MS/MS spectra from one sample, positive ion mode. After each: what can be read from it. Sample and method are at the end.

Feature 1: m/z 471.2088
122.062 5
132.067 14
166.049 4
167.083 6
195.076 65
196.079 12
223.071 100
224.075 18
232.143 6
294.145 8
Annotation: Unassigned. Retention time: 39 s.

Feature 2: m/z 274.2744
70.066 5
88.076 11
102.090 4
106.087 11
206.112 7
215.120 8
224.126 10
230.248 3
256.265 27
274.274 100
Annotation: Ion C16H36NO2+, likely [M+H]+ of C16H35NO2; structure open. (p = 0.94). Retention time: 317 s.
Peaks: 70.066 C4H8N+; 88.076 C4H10NO+ loss of C12H26O; 106.087 C4H12NO2+ loss of C12H24; 230.248 C14H32NO+ loss of C2H4O; 256.265 C16H34NO+ loss of H2O; 274.274 precursor
Chance of each structure: Lauryldiethanolamine, CCCCCCCCCCCCN(CCO)CCO as [M+H]+, p=0.38; Palmitic acid, CCCCCCCCCCCCCCCC(=O)O as [M+NH4]+, p=0.31; Methyl pentadecanoate, CCCCCCCCCCCCCCC(=O)OC as [M+NH4]+, p=0.04; other, p=0.27

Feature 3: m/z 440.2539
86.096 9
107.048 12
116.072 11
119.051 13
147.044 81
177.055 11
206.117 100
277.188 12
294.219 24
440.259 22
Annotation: Ion C25H34N3O4+, likely [M+H]+ of C25H33N3O4; structure open. (p = 0.96). Retention time: 197 s.
Peaks: 86.096 C5H12N+; 107.048 C7H7O+; 116.072 C5H10NO2+; 147.044 C9H7O2+; 177.055 C10H9O3+; 206.117 C12H16NO2+; 440.259 precursor
Chance of each structure for C25H33N3O4 [M+H]+: NCCCCN(CCCNC(=O)CCc1ccc(O)cc1)C(=O)C=Cc1ccc(O)cc1 (in silico), p=0.13; O=C(C=Cc1ccc(O)cc1)NCCCCNCCCNC(=O)CCc1ccc(O)cc1 (in silico), p=0.09; other, p=0.78

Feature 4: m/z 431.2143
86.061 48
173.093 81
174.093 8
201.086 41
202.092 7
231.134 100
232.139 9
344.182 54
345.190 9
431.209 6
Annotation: Ion C18H31N4O8+, likely [M+H]+ of C18H30N4O8; structure open. (p = 0.98). Retention time: 27 s.
Peaks: 86.061 C4H8NO+; 173.093 C7H13N2O3+; 201.086 C8H13N2O4+; 231.134 C10H19N2O4+; 344.182 C15H26N3O6+ loss of C3H5NO2
Chance of each structure for C18H30N4O8 [M+H]+: CC(C)C(NC(=O)C1CC(O)CN1C(=O)C1CC(O)CN1C(=O)C(N)CO)C(=O)O (in silico), p=0.20; other, p=0.80

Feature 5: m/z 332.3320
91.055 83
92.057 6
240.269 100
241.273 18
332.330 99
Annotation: [M]+ of C23H42N: Benzyl-dimethyl-tetradecylammonium, CCCCCCCCCCCCCC[N+](C)(C)Cc1ccccc1, or an isomer much like it. Class: Benzene and substituted derivatives. (p = 0.97). Retention time: 421 s.
Peaks: 91.055 C7H7+; 240.269 C16H34N+ loss of C7H8; 332.330 precursor
Chance of each structure for C23H42N [M]+: Benzyl-dimethyl-tetradecylammonium, CCCCCCCCCCCCCC[N+](C)(C)Cc1ccccc1, p=0.97; other, p=0.03

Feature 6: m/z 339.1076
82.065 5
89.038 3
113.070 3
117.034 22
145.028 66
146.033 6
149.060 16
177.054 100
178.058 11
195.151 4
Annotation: Composition C16H19O8+; not identified further. Class: Cinnamic acids and derivatives. (p = 0.99). Retention time: 181 s.
Peaks: 117.034 C8H5O+; 145.028 C9H5O2+ loss of C7H14O6; 149.060 C9H9O2+ loss of C7H10O6; 177.054 C10H9O3+ loss of C6H10O5

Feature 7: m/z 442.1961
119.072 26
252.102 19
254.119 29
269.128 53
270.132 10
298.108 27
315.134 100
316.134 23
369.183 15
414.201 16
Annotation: Ion C23H28N3O6+, likely [M+H]+ of C23H27N3O6; structure open. Class: Carboxylic acids and derivatives. (p = 0.95). Retention time: 166 s.
Peaks: 252.102 C16H14NO2+ loss of C7H14N2O4; 254.119 C16H16NO2+ loss of C7H12N2O4; 269.128 C16H17N2O2+ loss of C7H11NO4; 298.108 C17H16NO4+ loss of C6H12N2O2; 315.134 C17H19N2O4+ loss of C6H9NO2; 316.134 C21H18NO2+ loss of C2H10N2O4; 414.201 C22H28N3O5+ loss of CO
Chance of each structure for C23H27N3O6 [M+H]+: CC(C)C1NC(=O)C(N)Cc2ccc(O)c(c2)Oc2ccc(cc2)CC(C(=O)O)NC1=O (in silico), p=0.17; other, p=0.83

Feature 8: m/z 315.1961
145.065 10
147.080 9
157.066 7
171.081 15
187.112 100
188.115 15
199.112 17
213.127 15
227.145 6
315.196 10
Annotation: Neutral formula C20H26O3 ([M+H]+); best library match 1,4a-dimethyl-9-oxo-7-propan-2-yl-3,4,10,10a-tetrahydro-2H-phenanthrene-1-carboxylic acid, SMILES CC(C)c1ccc2c(c1)C(=O)CC1C(C)(C(=O)O)CCCC21C. Retention time: 381 s.
Peaks: 145.065 C10H9O+ loss of C10H18O2; 147.080 C10H11O+ loss of C10H16O2; 157.066 C11H9O+ loss of C9H18O2; 171.081 C12H11O+ loss of C8H16O2; 187.112 C13H15O+ loss of C7H12O2; 199.112 C14H15O+ loss of C6H12O2; 213.127 C15H17O+ loss of C5H10O2; 315.196 precursor

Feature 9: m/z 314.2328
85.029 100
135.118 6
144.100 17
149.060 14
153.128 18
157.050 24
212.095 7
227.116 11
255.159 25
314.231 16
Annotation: Composition C17H32NO4+; not identified further. (p = 1.00). Retention time: 272 s.
Peaks: 85.029 C4H5O2+; 135.118 C10H15+ loss of C7H17NO4; 149.060 C9H9O2+ loss of C8H23NO2; 153.128 C10H17O+ loss of C7H15NO3; 157.050 C7H9O4+ loss of C10H23N; 255.159 C14H23O4+ loss of C3H9N; 314.231 precursor

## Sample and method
Source: Acinonyx jubatus
Mass spectrometer: maXis
Material: feces
Treatment: beef-only diet
Method: C18 UHPLC, maXis Q-TOF, positive mode
Extract: 50% methanol
Data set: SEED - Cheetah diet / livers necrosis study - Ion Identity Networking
Keywords: cheetah, liver, diet, food, fecal
